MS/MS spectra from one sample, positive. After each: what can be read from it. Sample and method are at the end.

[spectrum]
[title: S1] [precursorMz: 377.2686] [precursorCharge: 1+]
221.1538=342 <C14H21O2+ (C9H16O2 lost)>
193.1586=379 <C13H21O+ (C10H16O3 lost)>
189.1274=466 <C13H17O+ (C10H20O3 lost)>
165.1279=437 <C11H17O+>
155.1073=411 <C9H15O2+>
149.0964=461 <C10H13O+>
133.1017=392 <C10H13+>
127.1119=865 <C8H15O+>
125.0964=999 <C8H13O+>
123.0807=373 <C8H11O+>
107.0859=552 <C8H11+>
99.0441=370 <C5H7O2+>
85.0649=365 <C5H9O+>
71.0495=407 <C4H7O+>
Ion formula C23H37O4+; adduct and structure open. Another ion of the same compound would help confirm this. Confidence 0.95. Elutes at 283 s.

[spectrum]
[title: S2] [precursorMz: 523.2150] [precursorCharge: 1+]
523.2137=999 <C24H36NaO11+ precursor>
463.1943=673 <C22H32NaO9+ (C2H4O2 lost)>
403.1741=334
343.1521=139 <C18H24NaO5+ (C6H12O6 lost)>
283.1315=126 <C16H20NaO3+>
201.1277=247 <C14H17O+>
183.1172=141 <C14H15+>
159.1173=125 <C12H15+>
143.0859=294 <C11H11+>
131.0859=141 <C10H11+>
123.0421=190 <C5H8NaO2+>
117.0701=793 <C9H9+>
105.0697=116 <C8H9+>
95.0493=160 <C6H7O+>
Ion C24H36NaO11+, likely [M+Na]+ of C24H36O11; structure open. Confidence 0.97. Elutes at 283 s.

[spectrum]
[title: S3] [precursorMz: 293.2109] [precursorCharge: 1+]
293.2107=999 <C18H29O3+ precursor>
275.2000=239 <C18H27O2+ (H2O lost)>
163.1119=194 <C11H15O+ (C7H14O2 lost)>
151.1121=449 <C10H15O+ (C8H14O2 lost)>
149.0965=187 <C10H13O+ (C8H16O2 lost)>
149.0601=417 <C9H9O2+ (C9H20O lost)>
107.0857=135 <C8H11+ (C10H18O3 lost)>
105.0337=148 <C7H5O+ (C11H24O2 lost)>
99.0806=144 <C6H11O+ (C12H18O2 lost)>
95.0857=192 <C7H11+ (C11H18O3 lost)>
95.0493=290 <C6H7O+ (C12H22O2 lost)>
93.0701=145 <C7H9+>
81.0702=143 <C6H9+>
71.0860=155 <C5H11+>
Ion formula C18H29O3+; adduct and structure open. Confidence 1.00. Elutes at 286 s.

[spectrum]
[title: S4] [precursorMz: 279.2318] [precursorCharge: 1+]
279.2323=371 <C18H31O2+ precursor>
137.1327=168 <C10H17+ (C8H14O2 lost)>
135.1170=176 <C10H15+ (C8H16O2 lost)>
123.1169=224 <C9H15+ (C9H16O2 lost)>
121.1013=198 <C9H13+ (C9H18O2 lost)>
109.1013=465 <C8H13+ (C10H18O2 lost)>
107.0856=181 <C8H11+ (C10H20O2 lost)>
95.0857=934 <C7H11+ (C11H20O2 lost)>
93.0701=186 <C7H9+ (C11H22O2 lost)>
83.0858=118 <C6H11+ (C12H20O2 lost)>
81.0702=999 <C6H9+ (C12H22O2 lost)>
79.0545=143 <C6H7+>
69.0703=126 <C5H9+>
67.0547=654 <C5H7+>
Ion formula C18H31O2+; adduct and structure open. Likely class: Fatty Acyls. Confidence 1.00. Elutes at 286 s.

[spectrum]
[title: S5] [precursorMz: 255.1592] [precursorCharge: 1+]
255.1585=63 <C14H23O4+ precursor>
195.1383=999 <C12H19O2+ (C2H4O2 lost)>
193.1590=53 <C13H21O+ (CH2O3 lost)>
191.1433=50 <C13H19O+ (CH2O2 + H2O lost)>
167.1433=86 <C11H19O+ (C3H4O3 lost)>
151.1484=136 <C11H19+ (C3H4O4 lost)>
149.1328=133 <C11H17+ (C3H6O4 lost)>
139.0756=146 <C8H11O2+ (C6H12O2 lost)>
137.0964=80 <C9H13O+ (C5H10O3 lost)>
135.0806=48 <C9H11O+ (C5H12O3 lost)>
125.0962=50 <C8H13O+ (C6H10O3 lost)>
109.1013=207 <C8H13+ (C6H10O4 lost)>
95.0856=59 <C7H11+ (C7H12O4 lost)>
57.0704=102 <C4H9+ (C10H14O4 lost)>
Ion formula C14H23O4+; adduct and structure open. Confidence 0.99. Elutes at 287 s.

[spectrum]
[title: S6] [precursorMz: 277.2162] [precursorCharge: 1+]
277.2163=999 <C18H29O2+ precursor>
149.1328=266 <C11H17+ (C7H12O2 lost)>
147.1170=168 <C11H15+ (C7H14O2 lost)>
135.1170=471 <C10H15+ (C8H14O2 lost)>
121.1013=380 <C9H13+ (C9H16O2 lost)>
119.0858=173 <C9H11+ (C9H18O2 lost)>
109.1014=181 <C8H13+ (C10H16O2 lost)>
107.0857=441 <C8H11+ (C10H18O2 lost)>
105.0700=181 <C8H9+ (C10H20O2 lost)>
95.0857=318 <C7H11+ (C11H18O2 lost)>
93.0700=436 <C7H9+ (C11H20O2 lost)>
81.0702=307 <C6H9+ (C12H20O2 lost)>
79.0545=286 <C6H7+ (C12H22O2 lost)>
67.0547=192 <C5H7+>
Ion formula C18H29O2+; adduct and structure open. Confidence 1.00. Elutes at 289 s.

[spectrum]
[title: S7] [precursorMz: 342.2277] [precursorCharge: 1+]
342.2282=999 <C18H32NO5+ precursor>
324.2170=138 <C18H30NO4+ (H2O lost)>
306.2066=181 <C18H28NO3+ (2 H2O lost)>
298.2378=663 <C17H32NO3+ (CO2 lost)>
280.2275=245 <C17H30NO2+ (CH2O3 lost)>
172.1335=413 <C9H18NO2+ (C9H14O3 lost)>
170.1179=878 <C9H16NO2+ (C9H16O3 lost)>
154.1229=298 <C9H16NO+ (C9H16O4 lost)>
152.1072=289 <C9H14NO+ (C9H18O4 lost)>
137.0963=366 <C9H13O+>
119.0858=127 <C9H11+>
110.0603=172 <C6H8NO+>
109.1014=208 <C8H13+>
67.0547=135 <C5H7+>
Ion formula C18H32NO5+; adduct and structure open. Confidence 0.99. Elutes at 289 s.

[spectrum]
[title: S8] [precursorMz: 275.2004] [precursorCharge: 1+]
275.2008=999 <C18H27O2+ precursor>
257.1906=88 <C18H25O+ (H2O lost)>
179.1069=199 <C11H15O2+ (C7H12 lost)>
177.0551=74
161.0964=79 <C11H13O+ (C7H14O lost)>
147.1171=282 <C11H15+ (C7H12O2 lost)>
145.1016=74 <C11H13+ (C7H14O2 lost)>
133.1014=159 <C10H13+ (C8H14O2 lost)>
131.0857=68 <C10H11+ (C8H16O2 lost)>
119.0858=134 <C9H11+ (C9H16O2 lost)>
105.0701=144 <C8H9+ (C10H18O2 lost)>
91.0544=82 <C7H7+ (C11H20O2 lost)>
71.0859=91 <C5H11+>
69.0703=76 <C5H9+>
Ion formula C18H27O2+; adduct and structure open. Likely class: Fatty Acyls. Confidence 1.00. Elutes at 289 s.

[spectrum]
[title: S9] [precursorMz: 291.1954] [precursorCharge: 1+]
291.1957=999 <C18H27O3+ precursor>
273.1862=286 <C18H25O2+ (H2O lost)>
165.0913=192 <C10H13O2+ (C8H14O lost)>
163.1120=338 <C11H15O+ (C7H12O2 lost)>
161.0961=178 <C11H13O+ (C7H14O2 lost)>
145.1015=202 <C11H13+ (C7H14O3 lost)>
135.0804=202 <C9H11O+ (C9H16O2 lost)>
119.0858=211 <C9H11+ (C9H16O3 lost)>
107.0856=254 <C8H11+ (C10H16O3 lost)>
107.0492=316 <C7H7O+ (C11H20O2 lost)>
95.0856=220 <C7H11+ (C11H16O3 lost)>
93.0701=220 <C7H9+ (C11H18O3 lost)>
81.0701=291 <C6H9+>
67.0547=173 <C5H7+>
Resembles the [M+H]+ spectrum of FA 18:4 (m/z 277.2162); the precursor differs by +O -H2. So [M+H]+ of C18H26O3. Reads as CH2 oxidized to a carbonyl. The link is tentative. Elutes at 292 s.

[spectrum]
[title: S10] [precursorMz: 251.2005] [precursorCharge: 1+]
251.2012=850 <C16H27O2+ precursor>
233.1900=279 <C16H25O+ (H2O lost)>
147.1171=373 <C11H15+ (C5H12O2 lost)>
135.1172=235 <C10H15+ (C6H12O2 lost)>
121.1016=252 <C9H13+ (C7H14O2 lost)>
109.1014=627 <C8H13+ (C8H14O2 lost)>
107.0856=355 <C8H11+ (C8H16O2 lost)>
105.0337=360 <C7H5O+ (C9H22O lost)>
95.0857=999 <C7H11+ (C9H16O2 lost)>
93.0700=394 <C7H9+ (C9H18O2 lost)>
81.0701=760 <C6H9+ (C10H18O2 lost)>
71.0495=357 <C4H7O+ (C12H20O lost)>
69.0704=267 <C5H9+ (C11H18O2 lost)>
67.0547=422 <C5H7+ (C11H20O2 lost)>
Ion formula C16H27O2+; adduct and structure open. Likely class: Fatty Acyls. Confidence 1.00. Elutes at 292 s.

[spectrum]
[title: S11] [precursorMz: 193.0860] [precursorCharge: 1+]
193.0861=117 <C11H13O3+ precursor>
175.1119=74
149.0599=971 <C9H9O2+ (C2H4O lost)>
149.0236=760 <C8H5O3+ (C3H8 lost)>
147.1171=119
135.0442=74 <C8H7O2+ (C3H6O lost)>
133.1013=301
133.0648=57 <C9H9O+ (C2H4O2 lost)>
119.0856=109 <C9H11+ (C2H2O3 lost)>
107.0856=65 <C8H11+ (C3H2O3 lost)>
105.0700=113 <C8H9+ (C3H4O3 lost)>
105.0336=999 <C7H5O+ (C4H8O2 lost)>
95.0857=59 <C7H11+ (C4H2O3 lost)>
95.0493=76 <C6H7O+ (C5H6O2 lost)>
Ion formula C11H13O3+; adduct and structure open. Confidence 0.99. Elutes at 293 s.

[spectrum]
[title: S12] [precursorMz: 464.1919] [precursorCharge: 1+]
249.1098=23
193.0862=204 <C11H13O3+>
150.0632=55
150.0268=24
149.0600=999 <C9H9O2+>
149.0236=482 <C8H5O3+>
105.0336=123 <C7H5O+>
89.0599=181 <C4H9O2+>
Ion C23H30NO9+, likely [M+NH4]+ of C23H26O9; structure open. Likely class: Benzene and substituted derivatives. Confidence 0.99. Elutes at 293 s.
Possible structures for C23H26O9 [M+NH4]+ (probability): 0.23 O=C(OCCOCCOC(=O)c1ccccc1C(=O)OCCOCCO)c1ccccc1 (in silico) | 0.77 not listed

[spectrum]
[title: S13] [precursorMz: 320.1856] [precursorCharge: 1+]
166.0863=330 <C9H12NO2+ (C9H14O2 lost)>
155.1069=999 <C9H15O2+ (C9H11NO2 lost)>
137.0963=233 <C9H13O+ (C9H13NO3 lost)>
120.0811=485 <C8H10N+>
119.0855=239 <C9H11+>
109.1014=206 <C8H13+>
107.0857=131 <C8H11+>
105.0338=124 <C7H5O+>
95.0856=421 <C7H11+>
93.0699=194 <C7H9+>
91.0544=106 <C7H7+>
81.0700=138 <C6H9+>
71.0859=100 <C5H11+>
67.0547=96 <C5H7+>
Ion formula C18H26NO4+; adduct and structure open. Confidence 0.99. Elutes at 294 s.

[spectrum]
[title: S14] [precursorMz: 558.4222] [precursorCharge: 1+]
447.3470=31
233.1754=36
175.1332=131 <C9H19O3+>
117.0912=362 <C6H13O2+>
115.0756=49 <C6H11O2+>
99.0808=25
59.0497=999 <C3H7O+>
57.0340=94 <C3H5O+>
PPG (9), CC(O)COC(C)COC(C)COC(C)COC(C)COC(C)COC(C)COC(C)COC(C)CO; C27H56O10, [M+NH4]+. No standard was run. Likely class: Organooxygen compounds. Confidence 0.97. Elutes at 295 s.
Possible structures for C27H56O10 [M+NH4]+ (probability): 0.97 PPG (9), CC(O)COC(C)COC(C)COC(C)COC(C)COC(C)COC(C)COC(C)COC(C)CO | 0.03 not listed

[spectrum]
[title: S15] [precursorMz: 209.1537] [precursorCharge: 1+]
209.1514=518
151.1121=626 <C10H15O+ (C3H6O lost)>
149.0965=464 <C10H13O+ (C3H8O lost)>
149.0603=552
125.0599=999 <C7H9O2+ (C6H12 lost)>
123.0806=584 <C8H11O+ (C5H10O lost)>
121.1013=464 <C9H13+ (C4H8O2 lost)>
121.0650=483 <C8H9O+ (C5H12O lost)>
107.0858=611 <C8H11+ (C5H10O2 lost)>
97.0648=454 <C6H9O+ (C7H12O lost)>
95.0857=605 <C7H11+ (C6H10O2 lost)>
93.0700=533 <C7H9+ (C6H12O2 lost)>
71.0496=446 <C4H7O+ (C9H14O lost)>
69.0340=606 <C4H5O+ (C9H16O lost)>
Ion formula C13H21O2+; adduct and structure open. Confidence 1.00. Elutes at 297 s.

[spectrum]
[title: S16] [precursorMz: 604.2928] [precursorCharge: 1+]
287.1636=177 <C18H23O3+>
227.1440=999 <C16H19O+>
209.1333=150 <C16H17+>
185.1332=209 <C14H17+>
169.1015=394 <C13H13+>
157.1016=190 <C12H13+>
143.0860=413 <C11H11+>
129.0701=193 <C10H9+>
117.0702=171 <C9H9+>
105.0703=184 <C8H9+>
95.0495=357 <C6H7O+>
83.0496=140 <C5H7O+>
79.0547=174 <C6H7+>
67.0547=137 <C5H7+>
Ion C28H46NO13+, likely [M+NH4]+ of C28H42O13; structure open. Confidence 0.98. Elutes at 299 s.

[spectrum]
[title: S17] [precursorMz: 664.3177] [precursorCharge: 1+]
287.1641=385 <C18H23O3+>
227.1439=999 <C16H19O+>
209.1333=195 <C16H17+>
185.1329=421 <C14H17+>
169.1015=759 <C13H13+>
157.1017=203 <C12H13+>
147.0806=200 <C10H11O+>
143.0859=303 <C11H11+>
141.0702=201 <C11H9+>
129.0700=236 <C10H9+>
117.0698=183 <C9H9+>
95.0493=915 <C6H7O+>
83.0495=184 <C5H7O+>
79.0545=222 <C6H7+>
Ion C30H50NO15+, likely [M+NH4]+ of C30H46O15; structure open. Confidence 0.92. Elutes at 300 s.

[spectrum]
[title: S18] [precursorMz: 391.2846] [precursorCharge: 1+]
373.2764=441
355.2635=457 <C24H35O2+ (2 H2O lost)>
327.2676=999 <C23H35O+ (CH2O2 + H2O lost)>
309.2581=300 <C23H33+ (CH6O4 lost)>
215.1798=623 <C16H23+ (C8H16O4 lost)>
159.1169=224 <C12H15+>
149.0237=341 <C8H5O3+>
147.1172=386 <C11H15+>
133.1019=428 <C10H13+>
121.1015=417 <C9H13+>
109.1013=299 <C8H13+>
107.0855=443 <C8H11+>
95.0858=407 <C7H11+>
81.0703=311 <C6H9+>
Ion formula C24H39O4+; adduct and structure open. Likely class: Steroids and steroid derivatives. Confidence 0.99. Elutes at 304 s.

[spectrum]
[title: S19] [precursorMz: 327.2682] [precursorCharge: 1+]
327.2679=599 <C23H35O+ precursor>
309.2584=302 <C23H33+ (H2O lost)>
215.1800=999 <C16H23+ (C7H12O lost)>
201.1638=186 <C15H21+ (C8H14O lost)>
161.1329=161 <C12H17+ (C11H18O lost)>
159.1165=137 <C12H15+ (C11H20O lost)>
147.1169=226 <C11H15+ (C12H20O lost)>
145.1015=135 <C11H13+ (C12H22O lost)>
121.1015=113 <C9H13+>
119.0857=116 <C9H11+>
109.1014=197 <C8H13+>
107.0858=239 <C8H11+>
95.0856=169 <C7H11+>
81.0702=169 <C6H9+>
Ion formula C23H35O+; adduct and structure open. Likely class: Steroids and steroid derivatives. Confidence 1.00. Elutes at 305 s.

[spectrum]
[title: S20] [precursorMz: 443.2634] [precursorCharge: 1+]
443.2642=498 <C23H39O8+ precursor>
255.1593=236 <C14H23O4+ (C9H16O4 lost)>
217.1434=437 <C11H21O4+>
189.1125=486 <C9H17O4+>
153.1275=429 <C10H17O+>
135.1171=692 <C10H15+>
125.0962=999 <C8H13O+>
107.0857=444 <C8H11+>
97.1014=861 <C7H13+>
95.0857=228 <C7H11+>
93.0700=268 <C7H9+>
83.0857=365 <C6H11+>
81.0702=302 <C6H9+>
69.0703=340 <C5H9+>
Ion formula C23H39O8+; adduct and structure open. Confidence 0.93. Elutes at 308 s.

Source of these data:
Source: Homo sapiens
Acquired on: Q Exactive
Preparation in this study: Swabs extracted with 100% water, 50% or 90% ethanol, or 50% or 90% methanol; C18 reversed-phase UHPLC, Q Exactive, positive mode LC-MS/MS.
Swab type: S2
Extract: 90% ethanol
Method: C18 RP-UHPLC Q Exactive positive
Material: feces
Data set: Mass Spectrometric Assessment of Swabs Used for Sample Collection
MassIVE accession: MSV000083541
